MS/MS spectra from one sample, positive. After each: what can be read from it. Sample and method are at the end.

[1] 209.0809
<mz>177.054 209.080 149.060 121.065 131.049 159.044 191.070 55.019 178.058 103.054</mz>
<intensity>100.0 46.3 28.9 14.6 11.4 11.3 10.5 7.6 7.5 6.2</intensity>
Composition C11H13O4+; not identified further. Confidence 1.00. RT = 27 s.
Peak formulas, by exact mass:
  55.019 = C3H3O+
  103.054 = C8H7+
  121.065 = C8H9O+
  131.049 = C9H7O+
  149.060 = C9H9O2+
  159.044 = C10H7O2+
  177.054 = C10H9O3+
  191.070 = C11H11O3+
  209.080 = C11H13O4+ precursor

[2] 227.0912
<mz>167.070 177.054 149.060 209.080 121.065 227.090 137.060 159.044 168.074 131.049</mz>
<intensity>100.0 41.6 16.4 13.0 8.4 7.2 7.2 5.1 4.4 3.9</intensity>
Likely formula C11H14O5 ([M+H]+, ion C11H15O5+). Confidence 0.99. RT = 27 s.
Peak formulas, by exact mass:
  121.065 = C8H9O+
  137.060 = C8H9O2+
  149.060 = C9H9O2+
  159.044 = C10H7O2+
  167.070 = C9H11O3+
  177.054 = C10H9O3+
  209.080 = C11H13O4+
  227.090 = C11H15O5+ precursor

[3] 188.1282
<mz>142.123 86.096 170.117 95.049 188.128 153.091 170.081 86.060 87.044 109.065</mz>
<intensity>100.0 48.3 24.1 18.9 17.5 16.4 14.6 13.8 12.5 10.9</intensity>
Likely formula C9H17NO3 ([M+H]+, ion C9H18NO3+). Confidence 0.84. RT = 28 s.
Peak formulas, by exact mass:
  86.060 = C4H8NO+
  86.096 = C5H12N+
  87.044 = C4H7O2+
  95.049 = C6H7O+
  109.065 = C7H9O+
  142.123 = C8H16NO+
  153.091 = C9H13O2+
  170.117 = C9H16NO2+
  188.128 = C9H18NO3+ precursor

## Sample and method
Source given for the study: built environment
MS platform: Q Exactive
Extract: 50% ethanol
Method: C18 positive ESI Q Exactive Plus
Study: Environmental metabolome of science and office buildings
